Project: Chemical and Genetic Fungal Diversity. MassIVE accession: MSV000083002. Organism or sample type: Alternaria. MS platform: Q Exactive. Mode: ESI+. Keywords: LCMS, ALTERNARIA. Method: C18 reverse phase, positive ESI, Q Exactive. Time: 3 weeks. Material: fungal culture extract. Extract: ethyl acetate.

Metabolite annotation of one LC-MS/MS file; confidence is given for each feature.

{"SpectrumId": 1, "ParentMz": 859.5822, "RetentionTimeS": 400, "ChargeState": "1+", "mz_values": [119.0855, 161.1324, 163.1481, 170.1176, 171.1178, 182.1176, 196.0966, 196.1334, 214.1075, 215.1108, 217.1958, 225.1640, 236.0894, 243.1745, 257.1878, 261.1850, 276.1588, 285.1850, 316.2270, 340.2271, 355.2148, 358.2377, 359.2416, 384.2902, 386.2695, 388.2844, 394.2742, 412.2847, 413.2883, 430.2952, 431.3004, 434.2673, 450.2627, 452.2772], "intensity_values": [208, 607, 571, 2329, 210, 698, 438, 394, 8041, 483, 201, 327, 405, 333, 226, 400, 254, 345, 594, 1097, 357, 1576, 226, 336, 479, 821, 1147, 9999, 1365, 4328, 555, 389, 399, 5082], "label": ["", "C12H17+", "C12H19+", "C9H16NO2+", "", "C10H16NO2+", "C10H14NO3+", "", "C10H16NO4+", "", "", "", "", "", "", "C17H25O2+", "", "", "C20H30NO2+", "C22H30NO2+", "", "C22H32NO3+", "", "", "C24H36NO3+", "C24H38NO3+", "C26H36NO2+", "C26H38NO3+", "", "C26H40NO4+", "", "", "", "C25H40O7+•"]}
Annotation: Ion formula C52H79N2O8+; adduct and structure open. This ion alone may not settle the call. Confidence 0.91.

{"SpectrumId": 2, "ParentMz": 681.1802, "RetentionTimeS": 404, "ChargeState": "1+", "mz_values": [109.0285, 127.0390, 137.0232, 141.0547, 155.0339, 169.0496, 179.0338, 183.0653, 193.0496, 197.0444, 211.0601, 391.0825, 412.1567, 438.1457, 451.1022, 455.1058, 465.1325, 466.1349, 483.1069, 501.1190, 511.1059, 529.1135, 543.1289, 547.1230, 561.1385, 562.1407, 571.1238, 589.1342, 590.1374, 603.1495, 609.2614, 610.2654, 621.1595, 622.1629, 637.2949, 681.1776], "intensity_values": [2927, 1787, 911, 1670, 3501, 6884, 4689, 1378, 9999, 1300, 3469, 2435, 1648, 1022, 1031, 1328, 4875, 1627, 2402, 1643, 1308, 1125, 1241, 1333, 6064, 1192, 2159, 5375, 1168, 1623, 3471, 1644, 7851, 1793, 1111, 1327], "label": ["C6H5O2+", "C6H7O3+", "C7H5O3+", "C7H9O3+", "C7H7O4+", "C8H9O4+", "C9H7O4+", "C9H11O4+", "C10H9O4+", "C9H9O5+", "C10H11O5+", "C22H15O7+", "", "C28H22O5+•", "C24H19O9+", "", "C29H21O6+", "", "C28H19O8+", "C28H21O9+", "", "C29H21O10+", "C30H23O10+", "C29H23O11+", "C30H25O11+", "", "C31H23O11+", "C31H25O12+ (C3H8O3 lost)", "", "C32H27O12+ (C2H6O3 lost)", "", "", "C32H29O13+ (C2H4O2 lost)", "", "", "precursor"]}
Annotation: C34H33O15+; most likely C34H32O15 as [M+H]+. No structure assigned. Class: Benzopyrans. Confidence 0.93.
Structure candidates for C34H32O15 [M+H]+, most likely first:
- COC(=O)C12Oc3c(c(O)cc(C)c3-c3ccc4c(c3O)C(=O)C3C(=O)CC(C)C(O)C3(C(=O)OC)O4)C(=O)C1C(=O)CCC2OC(C)=O: 0.20
- COC(=O)C12Oc3cc(C)c(-c4ccc(O)c5c4OC4(C(=O)OC)C(C(=O)CC(C)C4OC(C)=O)C5=O)c(O)c3C(=O)C1C(=O)CCC2O: 0.11
- something else: 0.69

{"SpectrumId": 3, "ParentMz": 249.2214, "RetentionTimeS": 406, "ChargeState": "1+", "mz_values": [55.0545, 57.0702, 67.0544, 69.0700, 79.0543, 81.0335, 81.0699, 83.0492, 83.0856, 93.0700, 95.0492, 95.0856, 97.1013, 105.0699, 107.0856, 109.1012, 119.0855, 121.1012, 123.1169, 133.1012, 137.0535, 141.0567, 150.0620, 151.1118, 159.0673, 165.1273, 167.0905, 176.0958, 179.1429, 185.1010, 193.1223, 194.1065, 208.1171, 217.1223, 231.2106, 249.2215], "intensity_values": [1262, 922, 2026, 2206, 1045, 1977, 2710, 964, 931, 1341, 1872, 1680, 1027, 792, 986, 1806, 692, 965, 816, 1136, 817, 1078, 2093, 3527, 990, 891, 746, 1730, 715, 3227, 890, 3442, 2480, 760, 882, 9999], "label": ["C4H7+", "C4H9+", "C5H7+", "C5H9+", "C6H7+", "C5H5O+", "C6H9+", "C5H7O+", "C6H11+", "C7H9+", "C6H7O+", "C7H11+", "C7H13+", "C8H9+", "C8H11+", "C8H13+", "C9H11+", "", "C9H15+", "C10H13+", "", "", "", "C10H15O+ (C7H14 lost)", "", "C11H17O+ (C6H12 lost)", "", "", "C12H19O+ (C5H10 lost)", "", "", "", "", "", "C17H27+ (H2O lost)", "precursor"]}
Annotation: Ion formula C17H29O+; adduct and structure open. Confidence 0.99.
